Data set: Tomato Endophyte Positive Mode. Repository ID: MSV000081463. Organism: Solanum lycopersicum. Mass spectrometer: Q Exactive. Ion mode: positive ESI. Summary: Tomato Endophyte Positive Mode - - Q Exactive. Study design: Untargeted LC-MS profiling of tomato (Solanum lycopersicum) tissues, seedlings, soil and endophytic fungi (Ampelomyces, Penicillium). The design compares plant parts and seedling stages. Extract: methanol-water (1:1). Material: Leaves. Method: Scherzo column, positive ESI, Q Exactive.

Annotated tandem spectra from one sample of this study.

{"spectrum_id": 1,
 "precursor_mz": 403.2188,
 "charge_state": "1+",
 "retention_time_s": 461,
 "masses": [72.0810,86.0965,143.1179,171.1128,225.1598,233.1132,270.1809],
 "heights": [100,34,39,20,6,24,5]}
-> C17H31N4O7+; most likely C17H30N4O7 as [M+H]+. No structure assigned.
Annotated peaks: 270.1809 C13H24N3O3+ | 233.1132 C9H17N2O5+ | 225.1598 C12H21N2O2+ | 171.1128 C8H15N2O2+ | 143.1179 C7H15N2O+ | 86.0965 C5H12N+ | 72.0810 C4H10N+
Possible structures for C17H30N4O7 [M+H]+ (probability): CC(C)CC(NC(=O)CN)C(=O)NC(C(=O)NC(CC(=O)O)C(=O)O)C(C)C (in silico): 0.07 | CCC(C)C(NC(=O)CN)C(=O)NC(C(=O)NC(CC(=O)O)C(=O)O)C(C)C (in silico): 0.04 | something else: 0.89

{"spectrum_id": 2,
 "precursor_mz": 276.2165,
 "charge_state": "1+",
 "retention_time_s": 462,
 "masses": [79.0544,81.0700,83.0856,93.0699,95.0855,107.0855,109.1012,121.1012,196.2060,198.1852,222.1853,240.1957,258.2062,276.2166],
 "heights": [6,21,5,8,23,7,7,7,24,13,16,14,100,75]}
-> C14H30NO4+; most likely C14H29NO4 as [M+H]+. No structure assigned.
Annotated peaks: 276.2166 C14H30NO4+ precursor | 258.2062 C14H28NO3+ | 240.1957 C14H26NO2+ | 222.1853 C14H24NO+ | 198.1852 C12H24NO+ | 196.2060 C13H26N+ | 121.1012 C9H13+ | 109.1012 C8H13+ | 107.0855 C8H11+ | 95.0855 C7H11+ | 93.0699 C7H9+ | 83.0856 C6H11+ | 81.0700 C6H9+ | 79.0544 C6H7+

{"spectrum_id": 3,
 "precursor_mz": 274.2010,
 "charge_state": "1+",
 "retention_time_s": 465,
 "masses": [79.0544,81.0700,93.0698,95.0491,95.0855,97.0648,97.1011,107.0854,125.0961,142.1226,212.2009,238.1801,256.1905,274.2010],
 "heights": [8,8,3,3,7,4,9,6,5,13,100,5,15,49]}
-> C14H28NO4+; most likely C14H27NO4 as [M+H]+. No structure assigned.
Annotated peaks: 274.2010 C14H28NO4+ precursor | 256.1905 C14H26NO3+ | 238.1801 C14H24NO2+ | 212.2009 C13H26NO+ | 142.1226 C8H16NO+ | 125.0961 C8H13O+ | 107.0854 C8H11+ | 97.1011 C7H13+ | 97.0648 C6H9O+ | 95.0855 C7H11+ | 81.0700 C6H9+ | 79.0544 C6H7+
Possible structures for C14H27NO4 [M+H]+ (probability): CC1NC(CCCCCC(O)CC(=O)O)CCC1O (in silico): 0.15 | something else: 0.85

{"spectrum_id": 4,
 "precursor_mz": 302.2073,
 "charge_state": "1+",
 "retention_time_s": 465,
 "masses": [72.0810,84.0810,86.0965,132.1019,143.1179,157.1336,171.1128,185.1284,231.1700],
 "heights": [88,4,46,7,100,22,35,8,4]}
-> C14H28N3O4+; most likely C14H27N3O4 as [M+H]+. No structure assigned.
Annotated peaks: 185.1284 C9H17N2O2+ | 171.1128 C8H15N2O2+ | 157.1336 C8H17N2O+ | 143.1179 C7H15N2O+ | 132.1019 C6H14NO2+ | 86.0965 C5H12N+ | 72.0810 C4H10N+
Possible structures for C14H27N3O4 [M+H]+ (probability): Ala-Val-Ile, CCC(C)C(NC(=O)C(NC(=O)C(C)N)C(C)C)C(=O)O: 0.18 | Ala-Val-Leu, CC(C)CC(NC(=O)C(NC(=O)C(C)N)C(C)C)C(=O)O: 0.12 | something else: 0.70

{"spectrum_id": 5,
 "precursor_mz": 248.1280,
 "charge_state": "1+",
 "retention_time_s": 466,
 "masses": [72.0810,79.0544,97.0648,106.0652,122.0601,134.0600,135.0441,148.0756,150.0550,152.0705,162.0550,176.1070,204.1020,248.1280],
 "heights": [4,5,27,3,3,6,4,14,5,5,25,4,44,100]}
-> The ion is C14H18NO3+.
Annotated peaks: 248.1280 C14H18NO3+ precursor | 204.1020 C12H14NO2+ | 176.1070 C11H14NO+ | 162.0550 C9H8NO2+ | 152.0705 C8H10NO2+ | 150.0550 C8H8NO2+ | 148.0756 C9H10NO+ | 135.0441 C8H7O2+ | 134.0600 C8H8NO+ | 122.0601 C7H8NO+ | 106.0652 C7H8N+ | 97.0648 C6H9O+ | 79.0544 C6H7+ | 72.0810 C4H10N+

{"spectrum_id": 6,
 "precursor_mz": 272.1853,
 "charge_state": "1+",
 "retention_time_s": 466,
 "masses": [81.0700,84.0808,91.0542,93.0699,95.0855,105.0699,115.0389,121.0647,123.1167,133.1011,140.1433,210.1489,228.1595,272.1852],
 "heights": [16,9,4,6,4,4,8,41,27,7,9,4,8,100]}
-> C14H26NO4+; most likely C14H25NO4 as [M+H]+. No structure assigned.
Annotated peaks: 272.1852 C14H26NO4+ precursor | 228.1595 C12H22NO3+ | 210.1489 C12H20NO2+ | 140.1433 C9H18N+ | 133.1011 C10H13+ | 123.1167 C9H15+ | 121.0647 C8H9O+ | 115.0389 C5H7O3+ | 105.0699 C8H9+ | 95.0855 C7H11+ | 93.0699 C7H9+ | 91.0542 C7H7+ | 84.0808 C5H10N+ | 81.0700 C6H9+
Possible structures for C14H25NO4 [M+H]+ (probability): CC1(C)CC(OC(=O)CCCC(=O)O)CC(C)(C)N1: 0.25 | COC(=O)CCC(=O)OC1CC(C)(C)NC(C)(C)C1: 0.18 | CC(CC(=O)OC1CC(C)(C)NC(C)(C)C1)C(=O)O: 0.04 | something else: 0.53

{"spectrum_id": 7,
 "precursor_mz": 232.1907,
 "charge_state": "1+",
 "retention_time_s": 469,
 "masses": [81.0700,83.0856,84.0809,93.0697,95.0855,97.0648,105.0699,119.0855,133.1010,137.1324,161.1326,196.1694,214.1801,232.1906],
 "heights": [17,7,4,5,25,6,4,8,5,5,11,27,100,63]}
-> C12H26NO3+; most likely C12H25NO3 as [M+H]+. No structure assigned.
Annotated peaks: 232.1906 C12H26NO3+ precursor | 214.1801 C12H24NO2+ | 196.1694 C12H22NO+ | 161.1326 C12H17+ | 137.1324 C10H17+ | 133.1010 C10H13+ | 119.0855 C9H11+ | 97.0648 C6H9O+ | 95.0855 C7H11+ | 93.0697 C7H9+ | 84.0809 C5H10N+ | 83.0856 C6H11+ | 81.0700 C6H9+

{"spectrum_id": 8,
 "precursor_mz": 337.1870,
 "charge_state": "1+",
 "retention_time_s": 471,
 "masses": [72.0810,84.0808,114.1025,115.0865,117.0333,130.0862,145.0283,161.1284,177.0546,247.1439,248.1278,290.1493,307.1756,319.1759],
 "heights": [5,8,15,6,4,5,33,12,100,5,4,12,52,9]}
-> C16H25N4O4+; most likely C16H24N4O4 as [M+H]+. No structure assigned. Likely class: Cinnamic acids and derivatives.
Annotated peaks: 319.1759 C16H23N4O3+ | 307.1756 C15H23N4O3+ | 290.1493 C15H20N3O3+ | 247.1439 C14H19N2O2+ | 177.0546 C10H9O3+ | 161.1284 C7H17N2O2+ | 145.0283 C9H5O2+ | 130.0862 C6H12NO2+ | 117.0333 C8H5O+ | 115.0865 C5H11N2O+ | 114.1025 C5H12N3+ | 84.0808 C5H10N+ | 72.0810 C4H10N+

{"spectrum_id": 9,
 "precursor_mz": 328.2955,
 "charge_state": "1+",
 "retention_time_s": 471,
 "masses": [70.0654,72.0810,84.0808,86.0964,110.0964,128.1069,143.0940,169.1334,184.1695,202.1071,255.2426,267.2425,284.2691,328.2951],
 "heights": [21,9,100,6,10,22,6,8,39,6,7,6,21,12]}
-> C18H38N3O2+; most likely C18H37N3O2 as [M+H]+. No structure assigned.
Annotated peaks: 328.2951 C18H38N3O2+ precursor | 284.2691 C16H34N3O+ | 267.2425 C16H31N2O+ | 255.2426 C15H31N2O+ | 184.1695 C11H22NO+ | 169.1334 C9H17N2O+ | 128.1069 C7H14NO+ | 110.0964 C7H12N+ | 86.0964 C5H12N+ | 84.0808 C5H10N+ | 72.0810 C4H10N+ | 70.0654 C4H8N+

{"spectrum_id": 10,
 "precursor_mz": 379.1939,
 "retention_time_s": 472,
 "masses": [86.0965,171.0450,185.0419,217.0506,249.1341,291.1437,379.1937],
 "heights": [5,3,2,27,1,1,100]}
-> No annotation.

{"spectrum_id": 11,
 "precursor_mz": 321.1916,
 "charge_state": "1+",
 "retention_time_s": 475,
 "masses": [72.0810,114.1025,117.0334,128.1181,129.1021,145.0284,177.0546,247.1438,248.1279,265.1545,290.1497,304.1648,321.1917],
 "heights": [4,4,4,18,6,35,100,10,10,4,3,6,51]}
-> Level 3: related to the [M+H]+ ion of Feruloyl agmatine, COc1cc(C=CC(=O)NCCCCN=C(N)N)ccc1O, with +CH2 (+14.0157 Da). 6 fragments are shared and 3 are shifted. Formula C16H24N4O3, [M+H]+. Treat the relationship as a lead only.
Annotated peaks: 321.1917 C16H25N4O3+ precursor | 304.1648 C16H22N3O3+ | 290.1497 C15H20N3O3+ | 248.1279 C14H18NO3+ | 247.1438 C14H19N2O2+ | 177.0546 C10H9O3+ | 145.0284 C9H5O2+ | 129.1021 C6H13N2O+ | 128.1181 C6H14N3+ | 117.0334 C8H5O+ | 114.1025 C5H12N3+

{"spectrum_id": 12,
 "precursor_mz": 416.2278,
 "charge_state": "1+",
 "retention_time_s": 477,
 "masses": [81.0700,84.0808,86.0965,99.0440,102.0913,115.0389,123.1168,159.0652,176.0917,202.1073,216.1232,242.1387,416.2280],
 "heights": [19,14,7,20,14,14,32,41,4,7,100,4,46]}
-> C20H34NO8+; most likely C20H33NO8 as [M+H]+. No structure assigned.
Annotated peaks: 416.2280 C20H34NO8+ precursor | 216.1232 C10H18NO4+ | 202.1073 C9H16NO4+ | 176.0917 C7H14NO4+ | 159.0652 C7H11O4+ | 123.1168 C9H15+ | 115.0389 C5H7O3+ | 102.0913 C5H12NO+ | 99.0440 C5H7O2+ | 86.0965 C5H12N+ | 84.0808 C5H10N+ | 81.0700 C6H9+
Possible structures for C20H33NO8 [M+H]+ (probability): COC(=O)CCC(=O)OCCN1C(C)(C)CC(OC(=O)CCC(=O)O)CC1(C)C (in silico): 0.18 | something else: 0.82

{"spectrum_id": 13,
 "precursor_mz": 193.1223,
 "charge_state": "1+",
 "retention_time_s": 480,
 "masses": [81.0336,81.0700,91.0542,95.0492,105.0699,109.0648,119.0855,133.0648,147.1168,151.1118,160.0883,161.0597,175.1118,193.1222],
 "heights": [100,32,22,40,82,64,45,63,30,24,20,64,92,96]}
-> The ion is C12H17O2+.
Annotated peaks: 193.1222 C12H17O2+ precursor | 175.1118 C12H15O+ | 160.0883 C11H12O+• | 151.1118 C10H15O+ | 147.1168 C11H15+ | 133.0648 C9H9O+ | 119.0855 C9H11+ | 109.0648 C7H9O+ | 105.0699 C8H9+ | 95.0492 C6H7O+ | 91.0542 C7H7+ | 81.0700 C6H9+ | 81.0336 C5H5O+

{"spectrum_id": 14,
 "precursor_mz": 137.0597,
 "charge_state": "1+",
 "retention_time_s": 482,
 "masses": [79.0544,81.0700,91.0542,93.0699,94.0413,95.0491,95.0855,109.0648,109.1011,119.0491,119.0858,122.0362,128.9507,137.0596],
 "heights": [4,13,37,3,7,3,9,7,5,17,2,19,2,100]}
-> The ion is C8H9O2+.
Annotated peaks: 137.0596 C8H9O2+ precursor | 122.0362 C7H6O2+• | 119.0491 C8H7O+ | 109.0648 C7H9O+ | 95.0491 C6H7O+ | 94.0413 C6H6O+• | 93.0699 C7H9+ | 91.0542 C7H7+ | 81.0700 C6H9+ | 79.0544 C6H7+

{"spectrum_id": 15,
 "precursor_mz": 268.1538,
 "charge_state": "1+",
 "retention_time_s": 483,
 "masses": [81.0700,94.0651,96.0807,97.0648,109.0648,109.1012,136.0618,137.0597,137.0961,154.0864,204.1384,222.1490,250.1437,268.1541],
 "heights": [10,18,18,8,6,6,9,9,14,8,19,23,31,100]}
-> The ion is C14H22NO4+.
Annotated peaks: 268.1541 C14H22NO4+ precursor | 250.1437 C14H20NO3+ | 222.1490 C13H20NO2+ | 204.1384 C13H18NO+ | 154.0864 C8H12NO2+ | 137.0961 C9H13O+ | 137.0597 C8H9O2+ | 109.1012 C8H13+ | 109.0648 C7H9O+ | 97.0648 C6H9O+ | 96.0807 C6H10N+ | 94.0651 C6H8N+ | 81.0700 C6H9+

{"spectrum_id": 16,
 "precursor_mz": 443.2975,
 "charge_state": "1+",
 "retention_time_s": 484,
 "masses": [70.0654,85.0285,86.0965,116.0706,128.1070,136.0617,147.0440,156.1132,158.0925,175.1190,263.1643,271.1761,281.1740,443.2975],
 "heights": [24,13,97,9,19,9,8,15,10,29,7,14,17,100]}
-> C20H39N6O5+; most likely C20H38N6O5 as [M+H]+. No structure assigned.
Annotated peaks: 443.2975 C20H39N6O5+ precursor | 281.1740 C16H25O4+ | 271.1761 C12H23N4O3+ | 263.1643 C16H23O3+ | 175.1190 C6H15N4O2+ | 158.0925 C6H12N3O2+ | 156.1132 C7H14N3O+ | 147.0440 C9H7O2+ | 136.0617 C5H6N5+ | 128.1070 C7H14NO+ | 116.0706 C5H10NO2+ | 86.0965 C5H12N+ | 85.0285 C4H5O2+ | 70.0654 C4H8N+
Possible structures for C20H38N6O5 [M+H]+ (probability): Leupeptin acid, CC(=O)NC(CC(C)C)C(=O)NC(CC(C)C)C(=O)NC(CCCN=C(N)N)C(=O)O: 0.10 | something else: 0.90

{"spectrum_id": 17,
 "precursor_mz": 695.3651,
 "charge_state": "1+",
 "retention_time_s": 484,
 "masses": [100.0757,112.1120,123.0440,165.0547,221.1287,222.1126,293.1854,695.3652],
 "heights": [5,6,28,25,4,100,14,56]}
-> The ion is C37H51N4O9+. Likely class: Phenols.
Annotated peaks: 695.3652 C37H51N4O9+ precursor | 293.1854 C16H25N2O3+ | 222.1126 C12H16NO3+ | 221.1287 C12H17N2O2+ | 165.0547 C9H9O3+ | 123.0440 C7H7O2+ | 112.1120 C7H14N+ | 100.0757 C5H10NO+

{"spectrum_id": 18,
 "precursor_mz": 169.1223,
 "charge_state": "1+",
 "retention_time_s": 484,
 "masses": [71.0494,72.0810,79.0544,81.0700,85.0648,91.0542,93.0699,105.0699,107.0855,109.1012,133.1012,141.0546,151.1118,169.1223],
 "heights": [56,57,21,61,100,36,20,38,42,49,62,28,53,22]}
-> The ion is C10H17O2+.
Annotated peaks: 169.1223 C10H17O2+ precursor | 151.1118 C10H15O+ | 133.1012 C10H13+ | 109.1012 C8H13+ | 107.0855 C8H11+ | 105.0699 C8H9+ | 93.0699 C7H9+ | 91.0542 C7H7+ | 85.0648 C5H9O+ | 81.0700 C6H9+ | 79.0544 C6H7+ | 71.0494 C4H7O+

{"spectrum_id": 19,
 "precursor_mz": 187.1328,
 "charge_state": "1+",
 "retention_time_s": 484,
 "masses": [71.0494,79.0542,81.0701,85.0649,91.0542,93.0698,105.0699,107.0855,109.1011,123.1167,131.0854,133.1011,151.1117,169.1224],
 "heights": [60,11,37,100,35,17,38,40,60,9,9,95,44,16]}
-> The ion is C10H19O3+. Possibly formed in the source.
Annotated peaks: 169.1224 C10H17O2+ | 151.1117 C10H15O+ | 133.1011 C10H13+ | 123.1167 C9H15+ | 109.1011 C8H13+ | 107.0855 C8H11+ | 105.0699 C8H9+ | 93.0698 C7H9+ | 91.0542 C7H7+ | 85.0649 C5H9O+ | 81.0701 C6H9+ | 79.0542 C6H7+ | 71.0494 C4H7O+

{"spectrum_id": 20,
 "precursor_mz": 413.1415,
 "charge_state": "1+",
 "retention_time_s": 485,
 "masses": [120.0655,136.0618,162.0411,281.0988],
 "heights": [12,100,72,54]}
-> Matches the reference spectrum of N6-Threonylcarbamoyladenosine. Formula C15H20N6O8, ion [M+H]+, structure O1C(CO)C(O)C(O)C1n1cnc2c(NC(=O)NC(C(=O)O)C(C)O)ncnc21. Compound class: Purine nucleosides.
Annotated peaks: 281.0988 C10H13N6O4+ (*n1cnc2c(NC(=O)NC(C(=O)O)C(C)O)ncnc21) | 162.0411 C6H4N5O+ | 136.0618 C5H6N5+ protonated adenine | 120.0655 C4H10NO3+ (*NC(C(=O)O)C(C)O)

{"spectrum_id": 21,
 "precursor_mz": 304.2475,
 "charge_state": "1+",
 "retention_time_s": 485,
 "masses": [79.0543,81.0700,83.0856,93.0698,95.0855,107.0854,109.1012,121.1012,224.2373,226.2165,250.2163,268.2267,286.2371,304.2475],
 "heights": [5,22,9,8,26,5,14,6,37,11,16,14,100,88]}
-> C16H34NO4+; most likely C16H33NO4 as [M+H]+. No structure assigned.
Annotated peaks: 304.2475 C16H34NO4+ precursor | 286.2371 C16H32NO3+ | 268.2267 C16H30NO2+ | 250.2163 C16H28NO+ | 226.2165 C14H28NO+ | 224.2373 C15H30N+ | 121.1012 C9H13+ | 109.1012 C8H13+ | 107.0854 C8H11+ | 95.0855 C7H11+ | 93.0698 C7H9+ | 83.0856 C6H11+ | 81.0700 C6H9+ | 79.0543 C6H7+

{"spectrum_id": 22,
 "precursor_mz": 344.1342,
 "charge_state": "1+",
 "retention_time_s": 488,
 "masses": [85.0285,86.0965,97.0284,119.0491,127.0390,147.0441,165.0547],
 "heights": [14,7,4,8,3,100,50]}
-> The ion is C15H22NO8+. Likely class: Organooxygen compounds.
Annotated peaks: 165.0547 C9H9O3+ | 147.0441 C9H7O2+ | 119.0491 C8H7O+ | 85.0285 C4H5O2+

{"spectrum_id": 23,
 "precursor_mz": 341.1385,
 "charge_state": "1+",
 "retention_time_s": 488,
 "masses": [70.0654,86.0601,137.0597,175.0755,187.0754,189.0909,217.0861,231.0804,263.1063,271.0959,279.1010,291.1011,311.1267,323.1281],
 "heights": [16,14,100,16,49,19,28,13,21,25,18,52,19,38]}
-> The ion is best explained as C20H21O5+.
Annotated peaks: 323.1281 C20H19O4+ | 311.1267 C19H19O4+ | 291.1011 C19H15O3+ | 279.1010 C18H15O3+ | 271.0959 C16H15O4+ | 263.1063 C18H15O2+ | 231.0804 C17H11O+ | 217.0861 C13H13O3+ | 189.0909 C12H13O2+ | 187.0754 C12H11O2+ | 175.0755 C11H11O2+ | 137.0597 C8H9O2+

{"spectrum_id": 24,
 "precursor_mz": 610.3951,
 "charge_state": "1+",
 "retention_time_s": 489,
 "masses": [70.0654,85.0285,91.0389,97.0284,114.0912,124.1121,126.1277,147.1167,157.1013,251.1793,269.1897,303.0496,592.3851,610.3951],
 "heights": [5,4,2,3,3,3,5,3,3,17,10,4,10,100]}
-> The ion is C33H56NO9+. Likely class: Steroids and steroid derivatives.
Annotated peaks: 610.3951 C33H56NO9+ precursor | 592.3851 C33H54NO8+ | 303.0496 C15H11O7+ | 269.1897 C19H25O+ | 251.1793 C19H23+ | 157.1013 C12H13+ | 147.1167 C11H15+ | 126.1277 C8H16N+ | 124.1121 C8H14N+ | 114.0912 C6H12NO+ | 97.0284 C5H5O2+ | 91.0389 C3H7O3+ | 85.0285 C4H5O2+ | 70.0654 C4H8N+

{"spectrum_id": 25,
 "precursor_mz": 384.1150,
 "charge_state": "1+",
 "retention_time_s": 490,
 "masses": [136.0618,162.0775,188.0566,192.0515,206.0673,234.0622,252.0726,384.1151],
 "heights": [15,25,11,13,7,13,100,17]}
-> S-N6-succinyladenosine, C14H17N5O8, [M+H]+, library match (level 2). SMILES O=C(O)CC(Nc1ncnc2c1ncn2C1OC(CO)C(O)C1O)C(=O)O. Class: Nucleosides, nucleotides, and analogues / Purine nucleosides.
Annotated peaks: 384.1151 C14H18N5O8+ precursor | 252.0726 C9H10N5O4+ (*n1cnc2c(NC(CC(=O)O)C(=O)O)ncnc21) | 234.0622 C9H8N5O3+ | 206.0673 C8H8N5O2+ | 192.0515 C7H6N5O2+ | 188.0566 C8H6N5O+ | 162.0775 C7H8N5+ | 136.0618 C5H6N5+ protonated adenine

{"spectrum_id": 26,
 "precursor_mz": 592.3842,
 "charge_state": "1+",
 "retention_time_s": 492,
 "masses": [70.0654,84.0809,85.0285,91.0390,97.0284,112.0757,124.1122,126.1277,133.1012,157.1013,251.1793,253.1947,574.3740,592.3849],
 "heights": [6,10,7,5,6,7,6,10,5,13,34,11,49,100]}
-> The ion is C33H54NO8+. Likely class: Steroids and steroid derivatives.
Annotated peaks: 592.3849 C33H54NO8+ precursor | 574.3740 C33H52NO7+ | 253.1947 C19H25+ | 251.1793 C19H23+ | 157.1013 C12H13+ | 133.1012 C10H13+ | 126.1277 C8H16N+ | 124.1122 C8H14N+ | 112.0757 C6H10NO+ | 97.0284 C5H5O2+ | 91.0390 C3H7O3+ | 85.0285 C4H5O2+ | 84.0809 C5H10N+ | 70.0654 C4H8N+

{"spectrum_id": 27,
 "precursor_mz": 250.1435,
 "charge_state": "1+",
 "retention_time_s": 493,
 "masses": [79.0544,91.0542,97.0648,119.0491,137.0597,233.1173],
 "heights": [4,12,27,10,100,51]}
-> The ion is C14H20NO3+.
Annotated peaks: 233.1173 C14H17O3+ | 137.0597 C8H9O2+ | 119.0491 C8H7O+ | 97.0648 C6H9O+ | 91.0542 C7H7+ | 79.0544 C6H7+

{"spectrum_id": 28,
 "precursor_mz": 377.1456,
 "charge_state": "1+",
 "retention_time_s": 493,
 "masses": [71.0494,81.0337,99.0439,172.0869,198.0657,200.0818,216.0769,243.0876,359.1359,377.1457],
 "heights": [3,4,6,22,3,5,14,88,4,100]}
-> Putatively Riboflavin (C17H20N4O6, [M+H]+): C(O)C(O)C(O)C(O)Cn1c2nc(=O)nc(O)c-2nc2cc(C)c(C)cc21. (Pteridines and derivatives).
Annotated peaks: 377.1457 C17H21N4O6+ precursor | 359.1359 C17H19N4O5+ | 243.0876 C12H11N4O2+ (*n1c2nc(=O)nc(O)c-2nc2cc(C)c(C)cc21) | 216.0769 C11H10N3O2+ | 200.0818 C11H10N3O+ | 198.0657 C11H8N3O+ | 172.0869 C10H10N3+ | 99.0439 C5H7O2+ | 81.0337 C5H5O+ | 71.0494 C4H7O+

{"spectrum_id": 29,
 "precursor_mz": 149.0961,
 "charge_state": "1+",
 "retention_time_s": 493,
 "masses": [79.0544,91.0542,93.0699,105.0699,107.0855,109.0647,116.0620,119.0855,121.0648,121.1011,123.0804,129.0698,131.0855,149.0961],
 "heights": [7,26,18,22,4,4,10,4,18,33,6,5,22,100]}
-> The ion is C10H13O+.
Annotated peaks: 149.0961 C10H13O+ precursor | 131.0855 C10H11+ | 123.0804 C8H11O+ | 121.1011 C9H13+ | 121.0648 C8H9O+ | 119.0855 C9H11+ | 116.0620 C9H8+• | 109.0647 C7H9O+ | 107.0855 C8H11+ | 105.0699 C8H9+ | 93.0699 C7H9+ | 91.0542 C7H7+ | 79.0544 C6H7+

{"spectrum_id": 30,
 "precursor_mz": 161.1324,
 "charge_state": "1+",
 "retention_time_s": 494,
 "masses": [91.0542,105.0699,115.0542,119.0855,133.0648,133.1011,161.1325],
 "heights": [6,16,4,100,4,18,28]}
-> The ion is C12H17+. Possibly formed in the source.
Annotated peaks: 161.1325 C12H17+ precursor | 133.1011 C10H13+ | 119.0855 C9H11+ | 105.0699 C8H9+ | 91.0542 C7H7+
